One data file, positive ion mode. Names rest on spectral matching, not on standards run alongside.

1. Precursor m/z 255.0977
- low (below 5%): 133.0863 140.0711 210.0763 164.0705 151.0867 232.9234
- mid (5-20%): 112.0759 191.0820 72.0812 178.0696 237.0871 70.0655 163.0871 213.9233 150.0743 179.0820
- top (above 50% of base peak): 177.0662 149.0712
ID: Ion formula C11H15N2O5+; adduct and structure open. Confidence 0.99. tR 1.3 min.
Peaks: 237.0871 C11H13N2O4+ (loss of H2O); 210.0763 C10H12NO4+ (loss of CH3NO); 191.0820 C10H11N2O2+ (loss of CH2O2 + H2O); 179.0820 C9H11N2O2+ (loss of C2H4O3); 177.0662 C9H9N2O2+ (loss of C2H6O3); 164.0705 C9H10NO2+ (loss of C2H5NO3); 163.0871 C9H11N2O+ (loss of C2H4O4); 149.0712 C8H9N2O+; 140.0711 C7H10NO2+; 112.0759 C6H10NO+; 72.0812 C4H10N+; 70.0655 C4H8N+

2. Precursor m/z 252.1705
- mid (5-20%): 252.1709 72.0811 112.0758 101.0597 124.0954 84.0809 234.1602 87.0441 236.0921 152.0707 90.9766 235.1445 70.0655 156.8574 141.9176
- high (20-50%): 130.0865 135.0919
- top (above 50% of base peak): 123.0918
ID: Ion formula C13H22N3O2+; adduct and structure open. Confidence 0.90. tR 1.3 min.
Peaks: 252.1709 precursor; 235.1445 C13H19N2O2+ (loss of NH3); 234.1602 C13H20N3O+ (loss of H2O); 152.0707 C8H10NO2+; 135.0919 C8H11N2+; 130.0865 C6H12NO2+; 123.0918 C7H11N2+; 112.0758 C6H10NO+; 101.0597 C5H9O2+; 87.0441 C4H7O2+; 84.0809 C5H10N+; 72.0811 C4H10N+; 70.0655 C4H8N+

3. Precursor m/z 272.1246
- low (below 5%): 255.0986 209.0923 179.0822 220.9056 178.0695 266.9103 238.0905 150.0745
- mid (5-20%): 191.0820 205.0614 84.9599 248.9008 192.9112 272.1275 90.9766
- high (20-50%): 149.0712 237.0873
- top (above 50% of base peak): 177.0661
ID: Ion formula C11H18N3O5+; adduct and structure open. Confidence 0.94. tR 1.4 min.
Peaks: 272.1275 precursor; 255.0986 C11H15N2O5+ (loss of NH3); 237.0873 C11H13N2O4+ (loss of H2O + NH3); 209.0923 C10H13N2O3+ (loss of CH5NO2); 205.0614 C10H9N2O3+ (loss of CH9NO2); 191.0820 C10H11N2O2+ (loss of CH7NO3); 179.0822 C9H11N2O2+ (loss of C2H7NO3); 177.0661 C9H9N2O2+ (loss of C2H9NO3); 149.0712 C8H9N2O+

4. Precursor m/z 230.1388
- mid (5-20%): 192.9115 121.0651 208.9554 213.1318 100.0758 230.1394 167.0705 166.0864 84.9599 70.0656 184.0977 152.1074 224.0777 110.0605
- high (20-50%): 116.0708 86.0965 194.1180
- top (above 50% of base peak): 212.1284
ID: C11H20NO4+; most likely C11H19NO4 as [M+H]+. No structure assigned. Class: Carboxylic acids and derivatives. Confidence 0.83. tR 1.4 min.
Peaks: 230.1394 precursor; 212.1284 C11H18NO3+ (loss of H2O); 194.1180 C11H16NO2+ (loss of 2 H2O); 184.0977 C9H14NO3+ (loss of C2H6O); 167.0705 C9H11O3+ (loss of C2H9NO); 166.0864 C9H12NO2+ (loss of C2H8O2); 152.1074 C9H14NO+ (loss of C2H6O3); 121.0651 C8H9O+; 116.0708 C5H10NO2+; 110.0605 C6H8NO+; 100.0758 C5H10NO+; 86.0965 C5H12N+; 70.0656 C4H8N+

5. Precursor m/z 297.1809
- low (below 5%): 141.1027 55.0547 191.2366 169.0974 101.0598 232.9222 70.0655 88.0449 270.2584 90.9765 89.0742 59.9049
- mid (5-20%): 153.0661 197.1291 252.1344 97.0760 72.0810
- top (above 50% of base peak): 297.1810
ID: Ion formula C15H25N2O4+; adduct and structure open. Confidence 0.95. tR 1.4 min.
Peaks: 297.1810 precursor; 197.1291 C10H17N2O2+; 169.0974 C8H13N2O2+; 153.0661 C7H9N2O2+; 141.1027 C7H13N2O+; 101.0598 C5H9O2+; 97.0760 C5H9N2+; 72.0810 C4H10N+; 70.0655 C4H8N+; 55.0547 C4H7+

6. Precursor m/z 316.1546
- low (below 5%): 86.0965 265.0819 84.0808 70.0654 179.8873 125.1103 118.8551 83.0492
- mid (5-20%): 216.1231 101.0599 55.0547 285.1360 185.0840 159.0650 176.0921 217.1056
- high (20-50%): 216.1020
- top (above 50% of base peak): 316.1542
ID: Ion formula C18H22NO4+; adduct and structure open. Confidence 0.98. tR 1.4 min.
Peaks: 316.1542 precursor; 285.1360 C17H19NO3+•; 216.1231 C10H18NO4+; 216.1020 C13H14NO2+; 185.0840 C12H11NO+•; 176.0921 C7H14NO4+; 159.0650 C7H11O4+; 101.0599 C5H9O2+; 86.0965 C5H12N+; 84.0808 C5H10N+; 83.0492 C5H7O+; 70.0654 C4H8N+; 55.0547 C4H7+

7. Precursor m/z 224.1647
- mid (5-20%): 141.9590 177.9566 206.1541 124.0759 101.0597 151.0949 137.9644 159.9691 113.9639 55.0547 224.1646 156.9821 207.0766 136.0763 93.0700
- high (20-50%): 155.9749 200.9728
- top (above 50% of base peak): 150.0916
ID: C13H22NO2+; most likely C13H21NO2 as [M+H]+. No structure assigned. Confidence 0.94. tR 1.4 min.
Peaks: 224.1646 precursor; 206.1541 C13H20NO+ (loss of H2O); 150.0916 C9H12NO+ (loss of C4H10O); 136.0763 C8H10NO+ (loss of C5H12O); 124.0759 C7H10NO+; 101.0597 C5H9O2+; 93.0700 C7H9+; 55.0547 C4H7+
Ranked candidates for C13H21NO2 [M+H]+: 4-[2-(tert-butylamino)-1-hydroxyethyl]-2-methylphenol, Cc1cc(C(O)CNC(C)(C)C)ccc1O: 0.25; something else: 0.75

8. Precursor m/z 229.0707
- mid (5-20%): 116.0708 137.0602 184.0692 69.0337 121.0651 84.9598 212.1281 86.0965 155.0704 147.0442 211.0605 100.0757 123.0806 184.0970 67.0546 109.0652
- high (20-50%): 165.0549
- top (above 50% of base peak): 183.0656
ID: C10H13O6+; most likely C10H12O6 as [M+H]+. No structure assigned. Confidence 0.93. tR 1.5 min.
Peaks: 211.0605 C10H11O5+ (loss of H2O); 183.0656 C9H11O4+ (loss of CH2O2); 165.0549 C9H9O3+ (loss of CH2O2 + H2O); 155.0704 C8H11O3+ (loss of C2H2O3); 147.0442 C9H7O2+ (loss of CH6O4); 137.0602 C8H9O2+ (loss of C2H4O4); 123.0806 C8H11O+; 121.0651 C8H9O+; 109.0652 C7H9O+; 69.0337 C4H5O+; 67.0546 C5H7+
Ranked candidates for C10H12O6 [M+H]+: CC1(C(=O)O)C=C(O)C(C)(C(=O)O)C=C1O: 0.20; O=C(O)C1CC2(C(=O)O)C=CC(O)C(C2)O1: 0.17; something else: 0.63

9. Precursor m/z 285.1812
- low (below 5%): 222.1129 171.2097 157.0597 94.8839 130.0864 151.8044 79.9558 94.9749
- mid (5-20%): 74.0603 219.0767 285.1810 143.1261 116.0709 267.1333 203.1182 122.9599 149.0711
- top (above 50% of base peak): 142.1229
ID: C14H25N2O4+; most likely C14H24N2O4 as [M+H]+. No structure assigned. Confidence 0.92. tR 1.5 min.
Peaks: 285.1810 precursor; 222.1129 C12H16NO3+ (loss of C2H9NO); 203.1182 C12H15N2O+ (loss of C2H10O3); 149.0711 C8H9N2O+; 142.1229 C8H16NO+; 130.0864 C6H12NO2+; 116.0709 C5H10NO2+; 74.0603 C3H8NO+

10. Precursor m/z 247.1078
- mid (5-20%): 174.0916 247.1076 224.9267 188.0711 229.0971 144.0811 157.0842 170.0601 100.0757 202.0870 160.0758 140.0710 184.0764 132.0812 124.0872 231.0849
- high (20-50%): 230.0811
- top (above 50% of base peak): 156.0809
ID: C13H15N2O3+; most likely C13H14N2O3 as [M+H]+. No structure assigned. Confidence 0.93. tR 1.6 min.
Peaks: 247.1076 precursor; 230.0811 C13H12NO3+ (loss of NH3); 229.0971 C13H13N2O2+ (loss of H2O); 202.0870 C12H12NO2+ (loss of CH3NO); 188.0711 C11H10NO2+ (loss of C2H5NO); 184.0764 C12H10NO+ (loss of CH5NO2); 174.0916 C11H12NO+ (loss of C2H3NO2); 170.0601 C11H8NO+ (loss of C2H7NO2); 160.0758 C10H10NO+ (loss of C3H5NO2); 156.0809 C11H10N+ (loss of C2H5NO3); 144.0811 C10H10N+; 140.0710 C7H10NO2+; 132.0812 C9H10N+; 100.0757 C5H10NO+
Ranked candidates for C13H14N2O3 [M+H]+: O=C(O)C1Cc2c([nH]c3ccccc23)C(CO)N1: 0.43; 2-amino-5-(1H-indol-3-yl)-4-oxopentanoic acid, NC(CC(=O)Cc1c[nH]c2ccccc12)C(=O)O: 0.04; something else: 0.53

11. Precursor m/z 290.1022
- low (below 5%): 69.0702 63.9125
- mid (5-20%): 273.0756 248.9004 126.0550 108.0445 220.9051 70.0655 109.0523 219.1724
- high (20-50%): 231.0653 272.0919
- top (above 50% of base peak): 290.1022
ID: Ion formula C15H16NO5+; adduct and structure open. Confidence 1.00. tR 1.8 min.
Peaks: 290.1022 precursor; 273.0756 C15H13O5+ (loss of NH3); 272.0919 C15H14NO4+ (loss of H2O); 231.0653 C13H11O4+ (loss of C2H5NO); 126.0550 C6H8NO2+; 109.0523 C6H7NO+•; 108.0445 C6H6NO+; 70.0655 C4H8N+; 69.0702 C5H9+

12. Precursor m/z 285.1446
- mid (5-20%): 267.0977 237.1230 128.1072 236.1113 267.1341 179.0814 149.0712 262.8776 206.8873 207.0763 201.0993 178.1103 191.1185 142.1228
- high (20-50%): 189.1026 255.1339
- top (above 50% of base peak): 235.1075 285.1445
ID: C13H21N2O5+; most likely C13H20N2O5 as [M+H]+. No structure assigned. Confidence 0.82. tR 1.9 min.
Peaks: 285.1445 precursor; 267.1341 C13H19N2O4+ (loss of H2O); 255.1339 C12H19N2O4+ (loss of CH2O); 237.1230 C12H17N2O3+ (loss of CH4O2); 235.1075 C12H15N2O3+ (loss of CH6O2); 207.0763 C10H11N2O3+ (loss of C3H10O2); 191.1185 C11H15N2O+ (loss of C2H6O4); 189.1026 C11H13N2O+ (loss of C2H8O4); 179.0814 C9H11N2O2+; 149.0712 C8H9N2O+; 142.1228 C8H16NO+; 128.1072 C7H14NO+

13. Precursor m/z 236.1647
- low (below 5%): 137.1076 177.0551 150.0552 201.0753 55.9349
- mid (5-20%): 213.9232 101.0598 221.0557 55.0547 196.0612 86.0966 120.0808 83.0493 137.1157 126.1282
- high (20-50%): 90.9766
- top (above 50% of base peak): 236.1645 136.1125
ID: Ion formula C14H22NO2+; adduct and structure open. Confidence 0.98. tR 1.9 min.
Peaks: 236.1645 precursor; 150.0552 C8H8NO2+ (loss of C6H14); 136.1125 C9H14N+; 126.1282 C8H16N+; 120.0808 C8H10N+; 101.0598 C5H9O2+; 86.0966 C5H12N+; 83.0493 C5H7O+; 55.0547 C4H7+

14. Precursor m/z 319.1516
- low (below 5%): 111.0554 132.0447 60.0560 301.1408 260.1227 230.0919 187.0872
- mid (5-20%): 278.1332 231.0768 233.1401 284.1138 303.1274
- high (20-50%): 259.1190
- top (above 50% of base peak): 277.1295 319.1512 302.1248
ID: Best ion formula, uncertain: C14H19N6O3+. Confidence 0.77. tR 2.0 min.
Peaks: 319.1512 precursor; 302.1248 C14H16N5O3+ (loss of NH3); 284.1138 C14H14N5O2+ (loss of H2O + NH3); 277.1295 C13H17N4O3+ (loss of CH2N2); 259.1190 C13H15N4O2+ (loss of CH4N2O); 233.1401 C12H17N4O+ (loss of C2H2N2O2); 231.0768 C12H11N2O3+ (loss of C2H8N4)

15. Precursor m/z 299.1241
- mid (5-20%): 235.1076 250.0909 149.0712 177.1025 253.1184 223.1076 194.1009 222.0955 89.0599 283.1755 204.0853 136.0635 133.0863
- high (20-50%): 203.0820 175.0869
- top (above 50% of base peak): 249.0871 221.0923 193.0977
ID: C13H19N2O6+; most likely C13H18N2O6 as [M+H]+. No structure assigned. Confidence 0.96. tR 2.1 min.
Peaks: 253.1184 C12H17N2O4+ (loss of CH2O2); 249.0871 C12H13N2O4+ (loss of CH6O2); 235.1076 C12H15N2O3+ (loss of CH2O2 + H2O); 223.1076 C11H15N2O3+ (loss of C2H4O3); 221.0923 C11H13N2O3+ (loss of C2H6O3); 203.0820 C11H11N2O2+ (loss of C2H8O4); 193.0977 C10H13N2O2+; 177.1025 C10H13N2O+; 175.0869 C10H11N2O+; 149.0712 C8H9N2O+; 133.0863 C6H13O3+; 89.0599 C4H9O2+

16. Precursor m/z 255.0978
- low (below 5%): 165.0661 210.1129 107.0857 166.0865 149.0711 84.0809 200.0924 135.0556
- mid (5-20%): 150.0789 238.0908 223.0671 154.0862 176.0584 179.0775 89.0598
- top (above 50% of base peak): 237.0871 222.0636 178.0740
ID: Best ion formula, uncertain: C11H15N2O5+. Confidence 0.89. tR 2.2 min.
Peaks: 237.0871 C11H13N2O4+ (loss of H2O); 222.0636 C10H10N2O4+•; 178.0740 C9H10N2O2+•; 165.0661 C8H9N2O2+ (loss of C3H6O3); 154.0862 C8H12NO2+; 150.0789 C8H10N2O+•; 89.0598 C4H9O2+

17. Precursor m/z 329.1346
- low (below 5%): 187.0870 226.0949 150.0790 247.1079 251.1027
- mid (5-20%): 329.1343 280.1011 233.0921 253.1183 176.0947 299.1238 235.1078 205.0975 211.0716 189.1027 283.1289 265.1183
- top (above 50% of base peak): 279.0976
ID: C14H21N2O7+; most likely C14H20N2O7 as [M+H]+. No structure assigned. Confidence 0.96. tR 2.2 min.
Peaks: 329.1343 precursor; 299.1238 C13H19N2O6+ (loss of CH2O); 283.1289 C13H19N2O5+ (loss of CH2O2); 279.0976 C13H15N2O5+ (loss of CH6O2); 265.1183 C13H17N2O4+ (loss of CH2O2 + H2O); 253.1183 C12H17N2O4+ (loss of C2H4O3); 235.1078 C12H15N2O3+ (loss of C2H6O4); 233.0921 C12H13N2O3+ (loss of C2H8O4); 211.0716 C9H11N2O4+; 205.0975 C11H13N2O2+; 189.1027 C11H13N2O+; 187.0870 C11H11N2O+
Ranked candidates for C14H20N2O7 [M+H]+: CC=C(NC1=C(OC)C(=NCC(=O)O)CC(O)(CO)C1)C(=O)O: 0.21; COC1=C(NC(C(=O)O)C(C)O)C=C(CO)CC1=NCC(=O)O (in silico): 0.07; something else: 0.72

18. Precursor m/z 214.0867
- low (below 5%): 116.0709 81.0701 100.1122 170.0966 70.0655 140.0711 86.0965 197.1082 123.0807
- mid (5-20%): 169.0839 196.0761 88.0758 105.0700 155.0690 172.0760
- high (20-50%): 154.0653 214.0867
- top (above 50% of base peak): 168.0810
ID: Ion formula C13H12NO2+; adduct and structure open. Confidence 1.00. tR 2.3 min.
Peaks: 214.0867 precursor; 196.0761 C13H10NO+ (loss of H2O); 172.0760 C11H10NO+ (loss of C2H2O); 168.0810 C12H10N+ (loss of CH2O2); 154.0653 C11H8N+ (loss of C2H4O2); 105.0700 C8H9+

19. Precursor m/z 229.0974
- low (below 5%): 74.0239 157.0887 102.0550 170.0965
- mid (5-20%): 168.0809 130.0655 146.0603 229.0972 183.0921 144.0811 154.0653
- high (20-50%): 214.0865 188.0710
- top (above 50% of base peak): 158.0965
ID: Ion formula C13H13N2O2+; adduct and structure open. Confidence 1.00. tR 2.3 min.
Peaks: 229.0972 precursor; 188.0710 C11H10NO2+ (loss of C2H3N); 183.0921 C12H11N2+ (loss of CH2O2); 168.0809 C12H10N+ (loss of CH3NO2); 158.0965 C11H12N+ (loss of C2HNO2); 154.0653 C11H8N+ (loss of C2H5NO2); 146.0603 C9H8NO+ (loss of C4H5NO); 144.0811 C10H10N+ (loss of C3H3NO2); 130.0655 C9H8N+ (loss of C4H5NO2); 74.0239 C2H4NO2+

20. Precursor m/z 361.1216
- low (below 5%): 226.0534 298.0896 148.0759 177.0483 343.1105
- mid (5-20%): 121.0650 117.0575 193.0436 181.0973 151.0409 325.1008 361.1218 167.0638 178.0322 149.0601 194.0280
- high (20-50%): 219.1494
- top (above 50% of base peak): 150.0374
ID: C18H21N2O4S+; most likely C18H20N2O4S as [M+H]+. No structure assigned. Class: Benzothiazepines. Confidence 0.94. tR 2.3 min.
Peaks: 361.1218 precursor; 325.1008 C18H17N2O2S+ (loss of 2 H2O); 298.0896 C17H16NO2S+ (loss of CH5NO2); 226.0534 C10H12NO3S+; 194.0280 C9H8NO2S+; 193.0436 C9H9N2OS+; 181.0973 C9H13N2O2+; 178.0322 C9H8NOS+; 167.0638 C8H11N2S+; 150.0374 C8H8NS+; 149.0601 C9H9O2+; 121.0650 C8H9O+; 117.0575 C8H7N+•

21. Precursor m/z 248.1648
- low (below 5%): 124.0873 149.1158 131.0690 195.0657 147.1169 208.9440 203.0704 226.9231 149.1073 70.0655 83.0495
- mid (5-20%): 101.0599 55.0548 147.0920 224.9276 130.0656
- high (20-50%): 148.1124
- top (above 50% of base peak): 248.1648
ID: Ion formula C15H22NO2+; adduct and structure open. Confidence 0.99. tR 2.4 min.
Peaks: 248.1648 precursor; 148.1124 C10H14N+; 147.1169 C11H15+; 130.0656 C9H8N+; 101.0599 C5H9O2+; 83.0495 C5H7O+; 70.0655 C4H8N+; 55.0548 C4H7+

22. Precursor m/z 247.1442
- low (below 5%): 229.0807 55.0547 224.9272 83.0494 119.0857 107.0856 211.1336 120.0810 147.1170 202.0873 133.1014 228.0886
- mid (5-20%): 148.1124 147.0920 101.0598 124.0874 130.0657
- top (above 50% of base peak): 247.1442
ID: Ion formula C14H19N2O2+; adduct and structure open. Confidence 0.97. tR 2.4 min.
Peaks: 247.1442 precursor; 202.0873 C12H12NO2+ (loss of C2H7N); 148.1124 C10H14N+ (loss of C4H5NO2); 147.1170 C11H15+; 147.0920 C9H11N2+; 133.1014 C10H13+; 130.0657 C9H8N+; 120.0810 C8H10N+; 119.0857 C9H11+; 107.0856 C8H11+; 101.0598 C5H9O2+; 83.0494 C5H7O+; 55.0547 C4H7+

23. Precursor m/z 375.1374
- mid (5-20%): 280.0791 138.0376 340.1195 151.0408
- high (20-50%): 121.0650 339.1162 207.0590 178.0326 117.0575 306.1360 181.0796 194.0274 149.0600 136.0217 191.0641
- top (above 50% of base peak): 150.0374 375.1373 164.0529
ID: C19H23N2O4S+; most likely C19H22N2O4S as [M+H]+. No structure assigned. Confidence 0.97. tR 2.5 min.
Peaks: 375.1373 precursor; 339.1162 C19H19N2O2S+ (loss of 2 H2O); 306.1360 C19H18N2O2+•; 280.0791 C17H14NOS+ (loss of C2H9NO3); 207.0590 C10H11N2OS+; 194.0274 C9H8NO2S+; 191.0641 C10H11N2S+; 181.0796 C9H13N2S+; 178.0326 C9H8NOS+; 164.0529 C9H10NS+; 150.0374 C8H8NS+; 149.0600 C9H9O2+; 138.0376 C7H8NS+; 136.0217 C7H6NS+; 121.0650 C8H9O+; 117.0575 C8H7N+•
Ranked candidates for C19H22N2O4S [M+H]+: CNCCN1C(=O)C(O)C(c2ccc(OC)cc2)S(=O)c2ccccc21 (in silico): 0.07; CNCCN1C(=O)C(O)C(O)(c2ccc(OC)cc2)Sc2ccccc21 (in silico): 0.03; something else: 0.90

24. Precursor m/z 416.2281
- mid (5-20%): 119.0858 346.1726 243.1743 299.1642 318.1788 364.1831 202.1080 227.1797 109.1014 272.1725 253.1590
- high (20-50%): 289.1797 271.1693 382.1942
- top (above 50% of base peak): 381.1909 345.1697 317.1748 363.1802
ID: C20H34NO8+; most likely C20H30O8 as [M+NH4]+. No structure assigned. Confidence 0.95. tR 2.5 min.
Peaks: 381.1909 C20H29O7+ (loss of H2O + NH3); 363.1802 C20H27O6+ (loss of 2 H2O + NH3); 345.1697 C20H25O5+ (loss of H9NO3); 317.1748 C19H25O4+ (loss of CH9NO4); 299.1642 C19H23O3+; 289.1797 C18H25O3+; 271.1693 C18H23O2+; 253.1590 C18H21O+; 243.1743 C17H23O+; 227.1797 C17H23+; 202.1080 C9H16NO4+; 119.0858 C9H11+; 109.1014 C8H13+

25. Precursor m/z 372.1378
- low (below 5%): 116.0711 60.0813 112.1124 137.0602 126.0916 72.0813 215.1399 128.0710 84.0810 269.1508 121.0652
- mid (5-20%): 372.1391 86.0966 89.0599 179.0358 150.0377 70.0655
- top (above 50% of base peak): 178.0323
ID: Best ion formula, uncertain: C19H22N3O3S+. Confidence 0.57. tR 2.6 min.
Peaks: 372.1391 precursor; 178.0323 C9H8NOS+; 150.0377 C8H8NS+; 116.0711 C5H10NO2+; 112.1124 C7H14N+; 86.0966 C5H12N+; 70.0655 C4H8N+; 60.0813 C3H10N+

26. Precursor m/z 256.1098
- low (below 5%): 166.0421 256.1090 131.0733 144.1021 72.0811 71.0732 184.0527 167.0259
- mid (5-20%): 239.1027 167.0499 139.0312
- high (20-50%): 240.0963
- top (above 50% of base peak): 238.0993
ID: Tentative: Radafaxine (C13H18ClNO2, [M+H]+), OC1(c2cccc(Cl)c2)OCC(C)(C)NC1C, or a close isomer. Ambiguous: hydroxybupropion (CC(NC(C)(C)CO)C(=O)c1cccc(Cl)c1) fits too. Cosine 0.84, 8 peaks. tR 2.7 min.
Peaks: 256.1090 precursor; 238.0993 C13H17ClNO+ (loss of H2O); 184.0527 C9H11ClNO+ (loss of C4H8O); 167.0259 C9H8ClO+ (loss of C4H11NO); 166.0421 C9H9ClN+ (loss of C4H10O2); 139.0312 C8H8Cl+; 72.0811 C4H10N+

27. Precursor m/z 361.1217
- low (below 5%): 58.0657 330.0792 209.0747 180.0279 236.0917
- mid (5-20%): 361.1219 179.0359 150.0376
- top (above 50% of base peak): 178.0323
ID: C18H21N2O4S+; most likely C18H20N2O4S as [M+H]+. No structure assigned. Class: Benzothiazepines. Confidence 0.96. tR 2.7 min.
Peaks: 361.1219 precursor; 330.0792 C17H16NO4S+ (loss of CH5N); 178.0323 C9H8NOS+; 150.0376 C8H8NS+; 58.0657 C3H8N+

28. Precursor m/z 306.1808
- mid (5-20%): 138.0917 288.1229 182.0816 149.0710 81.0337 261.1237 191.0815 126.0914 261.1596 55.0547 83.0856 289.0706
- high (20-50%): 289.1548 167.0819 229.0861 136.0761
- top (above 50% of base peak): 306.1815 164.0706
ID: Best ion formula, uncertain: C16H24N3O3+. Confidence 0.68. tR 2.7 min.
Peaks: 306.1815 precursor; 289.1548 C16H21N2O3+ (loss of NH3); 261.1596 C15H21N2O2+ (loss of CH3NO); 261.1237 C14H17N2O3+ (loss of C2H7N); 191.0815 C10H11N2O2+; 182.0816 C9H12NO3+; 167.0819 C8H11N2O2+; 164.0706 C9H10NO2+; 149.0710 C8H9N2O+; 138.0917 C8H12NO+; 136.0761 C8H10NO+; 126.0914 C7H12NO+; 83.0856 C6H11+; 81.0337 C5H5O+; 55.0547 C4H7+

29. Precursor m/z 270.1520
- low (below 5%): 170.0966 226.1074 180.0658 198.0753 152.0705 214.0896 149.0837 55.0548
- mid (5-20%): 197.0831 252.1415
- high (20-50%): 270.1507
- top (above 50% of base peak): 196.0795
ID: C14H24NO2S+; most likely C14H23NO2S as [M+H]+. No structure assigned. Confidence 0.98. tR 2.7 min.
Peaks: 270.1507 precursor; 252.1415 C14H22NOS+ (loss of H2O); 196.0795 C10H14NOS+ (loss of C4H10O); 170.0966 C12H12N+
Ranked candidates for C14H23NO2S [M+H]+: CSc1cc(C(O)C(C)NC(C)(C)C)ccc1O (in silico): 0.13; something else: 0.87
